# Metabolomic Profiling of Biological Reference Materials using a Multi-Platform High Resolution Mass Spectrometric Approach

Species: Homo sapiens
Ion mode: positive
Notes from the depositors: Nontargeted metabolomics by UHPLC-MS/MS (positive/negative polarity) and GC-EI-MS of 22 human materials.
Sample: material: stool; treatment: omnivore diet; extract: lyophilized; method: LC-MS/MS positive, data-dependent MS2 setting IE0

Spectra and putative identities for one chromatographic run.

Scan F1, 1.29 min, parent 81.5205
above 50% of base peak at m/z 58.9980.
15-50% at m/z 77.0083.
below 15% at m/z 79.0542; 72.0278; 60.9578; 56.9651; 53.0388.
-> No annotation.

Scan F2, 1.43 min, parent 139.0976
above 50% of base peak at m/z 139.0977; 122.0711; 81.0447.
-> Composition C6H11N4+; not identified further. Class: Diazines. Estimated probability 1.00.
Fragment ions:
81.0447 = C4H5N2+
122.0711 = C6H8N3+
139.0977 = C6H11N4+ (precursor)

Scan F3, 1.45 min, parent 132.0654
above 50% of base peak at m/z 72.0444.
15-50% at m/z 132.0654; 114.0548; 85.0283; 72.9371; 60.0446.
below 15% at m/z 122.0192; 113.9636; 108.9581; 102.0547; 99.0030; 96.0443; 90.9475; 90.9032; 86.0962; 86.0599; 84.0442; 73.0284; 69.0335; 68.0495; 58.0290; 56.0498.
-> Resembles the [M+H-H2O]+ spectrum of Kanosamine (NC(C(O)C=O)C(O)C(O)CO, m/z 162.0761); the precursor differs by -CH2O. Ion formula C5H10NO3+. The formula is firmer than the structure.
Fragment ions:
56.0498 = C3H6N+
58.0290 = C2H4NO+
60.0446 = C2H6NO+
68.0495 = C4H6N+
69.0335 = C4H5O+
72.0444 = C3H6NO+
73.0284 = C3H5O2+
84.0442 = C4H6NO+
85.0283 = C4H5O2+
86.0599 = C4H8NO+
96.0443 = C5H6NO+
102.0547 = C4H8NO2+
114.0548 = C5H8NO2+
132.0654 = C5H10NO3+ (precursor)

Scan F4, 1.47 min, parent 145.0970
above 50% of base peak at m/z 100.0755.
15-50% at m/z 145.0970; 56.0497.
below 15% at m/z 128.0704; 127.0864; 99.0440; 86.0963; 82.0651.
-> Composition C6H13N2O2+; not identified further. Estimated probability 1.00.
Fragment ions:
56.0497 = C3H6N+
100.0755 = C5H10NO+
128.0704 = C6H10NO2+
145.0970 = C6H13N2O2+ (precursor)

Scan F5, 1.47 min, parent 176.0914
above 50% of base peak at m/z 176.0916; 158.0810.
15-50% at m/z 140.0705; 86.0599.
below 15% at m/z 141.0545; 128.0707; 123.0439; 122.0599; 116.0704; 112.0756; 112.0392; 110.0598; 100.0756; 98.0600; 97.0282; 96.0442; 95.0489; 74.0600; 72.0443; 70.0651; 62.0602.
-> Composition C7H14NO4+; not identified further. Estimated probability 1.00.
Fragment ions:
72.0443 = C3H6NO+
74.0600 = C3H8NO+
86.0599 = C4H8NO+
97.0282 = C5H5O2+
98.0600 = C5H8NO+
112.0392 = C5H6NO2+
112.0756 = C6H10NO+
116.0704 = C5H10NO2+
123.0439 = C7H7O2+
140.0705 = C7H10NO2+
158.0810 = C7H12NO3+
176.0916 = C7H14NO4+ (precursor)

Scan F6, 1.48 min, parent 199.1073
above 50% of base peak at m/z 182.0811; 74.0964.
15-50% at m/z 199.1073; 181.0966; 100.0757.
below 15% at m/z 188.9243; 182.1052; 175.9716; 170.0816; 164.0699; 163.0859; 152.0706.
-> Composition C9H15N2O3+; not identified further. Estimated probability 0.99.
Fragment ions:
74.0964 = C4H12N+
100.0757 = C5H10NO+
152.0706 = C8H10NO2+
181.0966 = C9H13N2O2+
182.0811 = C9H12NO3+
199.1073 = C9H15N2O3+ (precursor)

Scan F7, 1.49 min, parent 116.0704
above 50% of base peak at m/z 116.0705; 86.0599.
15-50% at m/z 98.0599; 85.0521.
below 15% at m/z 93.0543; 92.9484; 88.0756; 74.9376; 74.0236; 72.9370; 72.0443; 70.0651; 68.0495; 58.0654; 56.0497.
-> Composition C5H10NO2+; not identified further. Estimated probability 1.00.
Fragment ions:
56.0497 = C3H6N+
58.0654 = C3H8N+
70.0651 = C4H8N+
74.0236 = C2H4NO2+
86.0599 = C4H8NO+
98.0599 = C5H8NO+
116.0705 = C5H10NO2+ (precursor)

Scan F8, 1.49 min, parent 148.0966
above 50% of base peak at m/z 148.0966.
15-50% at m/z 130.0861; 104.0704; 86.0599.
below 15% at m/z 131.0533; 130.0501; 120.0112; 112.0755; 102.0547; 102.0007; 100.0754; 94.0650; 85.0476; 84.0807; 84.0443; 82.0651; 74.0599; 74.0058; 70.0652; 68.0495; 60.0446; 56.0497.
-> Composition C6H14NO3+; not identified further. Estimated probability 1.00.
Fragment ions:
56.0497 = C3H6N+
60.0446 = C2H6NO+
68.0495 = C4H6N+
70.0652 = C4H8N+
82.0651 = C5H8N+
84.0443 = C4H6NO+
84.0807 = C5H10N+
86.0599 = C4H8NO+
94.0650 = C6H8N+
100.0754 = C5H10NO+
102.0547 = C4H8NO2+
104.0704 = C4H10NO2+
112.0755 = C6H10NO+
130.0861 = C6H12NO2+
148.0966 = C6H14NO3+ (precursor)

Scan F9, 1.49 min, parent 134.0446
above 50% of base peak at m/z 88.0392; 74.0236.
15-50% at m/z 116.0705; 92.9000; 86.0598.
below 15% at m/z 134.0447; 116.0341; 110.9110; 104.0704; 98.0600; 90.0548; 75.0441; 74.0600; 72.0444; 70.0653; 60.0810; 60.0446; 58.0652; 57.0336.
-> Level 3: C4H7NO4 | [M+H]+ | Aspartic acid or isomer | NC(CC(=O)O)C(=O)O.
Fragment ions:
74.0236 = C2H4NO2+
88.0392 = C3H6NO2+
116.0341 = C4H6NO3+
134.0447 = C4H8NO4+ (precursor)

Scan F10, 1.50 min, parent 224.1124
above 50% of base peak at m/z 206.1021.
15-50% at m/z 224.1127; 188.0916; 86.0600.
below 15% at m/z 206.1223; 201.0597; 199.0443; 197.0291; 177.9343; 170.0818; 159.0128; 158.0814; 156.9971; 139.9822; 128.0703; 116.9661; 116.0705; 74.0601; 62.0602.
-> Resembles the [M+H]+ spectrum of a known compound (O=CC(NCC(O)CO)C(O)C(O)C(O)CO, m/z 254.1234); the precursor differs by -CH2O. So [M+H]+ of C8H17NO6. Treat the relationship as a lead only.
Fragment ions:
62.0602 = C2H8NO+
74.0601 = C3H8NO+
86.0600 = C4H8NO+
116.0705 = C5H10NO2+
128.0703 = C6H10NO2+
158.0814 = C7H12NO3+
170.0818 = C8H12NO3+
188.0916 = C8H14NO4+
206.1021 = C8H16NO5+
224.1127 = C8H18NO6+ (precursor)

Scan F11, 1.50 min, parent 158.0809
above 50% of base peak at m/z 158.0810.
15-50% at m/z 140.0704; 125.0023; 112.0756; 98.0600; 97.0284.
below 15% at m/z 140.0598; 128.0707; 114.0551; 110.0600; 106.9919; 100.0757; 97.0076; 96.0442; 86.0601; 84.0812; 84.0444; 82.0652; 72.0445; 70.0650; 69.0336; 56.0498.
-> Composition C7H12NO3+; not identified further. Possibly formed in the source. Estimated probability 0.99.
Fragment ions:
56.0498 = C3H6N+
69.0336 = C4H5O+
70.0650 = C4H8N+
72.0445 = C3H6NO+
82.0652 = C5H8N+
84.0444 = C4H6NO+
84.0812 = C5H10N+
86.0601 = C4H8NO+
96.0442 = C5H6NO+
97.0284 = C5H5O2+
98.0600 = C5H8NO+
100.0757 = C5H10NO+
110.0600 = C6H8NO+
112.0756 = C6H10NO+
114.0551 = C5H8NO2+
128.0707 = C6H10NO2+
140.0704 = C7H10NO2+
158.0810 = C7H12NO3+ (precursor)

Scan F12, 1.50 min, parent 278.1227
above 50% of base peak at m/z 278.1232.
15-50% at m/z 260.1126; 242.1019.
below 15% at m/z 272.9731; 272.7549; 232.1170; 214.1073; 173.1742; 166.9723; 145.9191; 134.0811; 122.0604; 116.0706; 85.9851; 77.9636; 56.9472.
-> C11H20NO7+; most likely C11H19NO7 as [M+H]+. No structure assigned. Class: Carboxylic acids and derivatives. Estimated probability 0.94.
Structure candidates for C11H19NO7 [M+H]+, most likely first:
N-(1-Deoxy-1-fructosyl)proline, O=C(O)C1CCCN1CC1(O)OC(CO)C(O)C1O: 26%
O=C(O)C1CCCN1CC1(O)OCC(O)C(O)C1O: 16%
O=C(OCC1OC(O)C(O)C(O)C1O)C1CCCN1: 4%
O=CC(O)C(O)C(O)C(O)CN1CCCC1C(=O)O (in silico): 4%
none of these: 50%
Fragment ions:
116.0706 = C5H10NO2+
122.0604 = C7H8NO+
134.0811 = C5H12NO3+
214.1073 = C10H16NO4+
232.1170 = C10H18NO5+
242.1019 = C11H16NO5+
260.1126 = C11H18NO6+
278.1232 = C11H20NO7+ (precursor)

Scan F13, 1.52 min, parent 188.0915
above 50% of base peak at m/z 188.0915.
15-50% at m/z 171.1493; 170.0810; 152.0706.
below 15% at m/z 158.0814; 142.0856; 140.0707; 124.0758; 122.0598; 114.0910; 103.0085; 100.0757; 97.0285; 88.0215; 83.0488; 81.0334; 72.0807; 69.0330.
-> Composition C8H14NO4+; not identified further. Possibly formed in the source. Estimated probability 1.00.
Fragment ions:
69.0330 = C4H5O+
72.0807 = C4H10N+
81.0334 = C5H5O+
83.0488 = C5H7O+
97.0285 = C5H5O2+
100.0757 = C5H10NO+
114.0910 = C6H12NO+
122.0598 = C7H8NO+
124.0758 = C7H10NO+
140.0707 = C7H10NO2+
142.0856 = C7H12NO2+
152.0706 = C8H10NO2+
158.0814 = C7H12NO3+
170.0810 = C8H12NO3+
188.0915 = C8H14NO4+ (precursor)

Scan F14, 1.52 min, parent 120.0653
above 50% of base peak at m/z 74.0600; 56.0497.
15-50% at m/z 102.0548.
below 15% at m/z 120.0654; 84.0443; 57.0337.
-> Composition C4H10NO3+; not identified further. Class: Carboxylic acids and derivatives. Estimated probability 1.00.
Fragment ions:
56.0497 = C3H6N+
74.0600 = C3H8NO+
102.0548 = C4H8NO2+
120.0654 = C4H10NO3+ (precursor)

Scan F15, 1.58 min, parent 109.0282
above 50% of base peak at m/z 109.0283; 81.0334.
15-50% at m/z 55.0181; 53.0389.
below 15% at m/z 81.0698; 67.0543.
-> Composition C6H5O2+; not identified further. Estimated probability 1.00.
Fragment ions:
53.0389 = C4H5+
55.0181 = C3H3O+
81.0334 = C5H5O+
109.0283 = C6H5O2+ (precursor)

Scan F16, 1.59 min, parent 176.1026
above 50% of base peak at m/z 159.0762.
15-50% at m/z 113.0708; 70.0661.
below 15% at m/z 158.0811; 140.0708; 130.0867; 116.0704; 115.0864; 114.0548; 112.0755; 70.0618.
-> [M+H]+ of Citrulline (C6H13N3O3); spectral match. NC(=O)NCCCC(N)C(=O)O.
Fragment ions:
113.0708 = C5H9N2O+
114.0548 = C5H8NO2+
115.0864 = C5H11N2O+
116.0704 = C5H10NO2+ from *CCCC(N)C(=O)O
159.0762 = C6H11N2O3+

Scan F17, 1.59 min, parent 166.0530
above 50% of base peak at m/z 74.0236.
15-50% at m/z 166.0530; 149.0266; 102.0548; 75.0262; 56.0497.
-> [M+H]+, C5H11NO3S, CS(=O)CCC(N)C(=O)O, Methionine sulfoxide [level 2].
Fragment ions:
56.0497 = C3H6N+
74.0236 = C2H4NO2+
102.0548 = C4H8NO2+ from *CCC(N)C(=O)O
149.0266 = C5H9O3S+
166.0530 = C5H12NO3S+ (precursor)

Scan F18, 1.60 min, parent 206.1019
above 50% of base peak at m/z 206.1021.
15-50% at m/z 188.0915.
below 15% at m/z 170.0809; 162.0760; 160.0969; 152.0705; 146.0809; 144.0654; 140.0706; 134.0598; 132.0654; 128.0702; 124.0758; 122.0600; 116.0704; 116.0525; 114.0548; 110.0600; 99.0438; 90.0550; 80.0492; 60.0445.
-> C8H16NO5+; most likely C8H15NO5 as [M+H]+. No structure assigned. Estimated probability 0.84.
Structure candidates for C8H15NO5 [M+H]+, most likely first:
Casuarine, OCC1C(O)C(O)C2C(O)C(O)CN12: 27%
uniflorine A, OC1CN2CC(O)C(O)C2C(O)C1O: 6%
O=CC1C(O)C(O)C(O)CN1CCO: 4%
none of these: 63%
Fragment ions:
60.0445 = C2H6NO+
80.0492 = C5H6N+
90.0550 = C3H8NO2+
99.0438 = C5H7O2+
110.0600 = C6H8NO+
114.0548 = C5H8NO2+
116.0704 = C5H10NO2+
122.0600 = C7H8NO+
124.0758 = C7H10NO+
128.0702 = C6H10NO2+
132.0654 = C5H10NO3+
134.0598 = C8H8NO+
140.0706 = C7H10NO2+
144.0654 = C6H10NO3+
146.0809 = C6H12NO3+
152.0705 = C8H10NO2+
160.0969 = C7H14NO3+
162.0760 = C6H12NO4+
170.0809 = C8H12NO3+
188.0915 = C8H14NO4+
206.1021 = C8H16NO5+ (precursor)

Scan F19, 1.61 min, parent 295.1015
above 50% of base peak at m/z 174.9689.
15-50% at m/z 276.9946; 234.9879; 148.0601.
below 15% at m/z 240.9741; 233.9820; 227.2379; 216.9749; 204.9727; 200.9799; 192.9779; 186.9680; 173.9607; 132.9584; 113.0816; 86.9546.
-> No confident match or formula.

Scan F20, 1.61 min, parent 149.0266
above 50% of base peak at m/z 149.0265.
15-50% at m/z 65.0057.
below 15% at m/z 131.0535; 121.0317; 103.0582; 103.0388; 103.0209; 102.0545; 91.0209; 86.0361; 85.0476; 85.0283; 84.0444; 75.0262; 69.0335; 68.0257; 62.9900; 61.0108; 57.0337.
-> Composition C5H9O3S+; not identified further. Estimated probability 0.99.
Fragment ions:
57.0337 = C3H5O+
61.0108 = C2H5S+
62.9900 = CH3OS+
65.0057 = CH5OS+
69.0335 = C4H5O+
75.0262 = C3H7S+
85.0283 = C4H5O2+
91.0209 = C3H7OS+
103.0388 = C4H7O3+
121.0317 = C4H9O2S+
149.0265 = C5H9O3S+ (precursor)
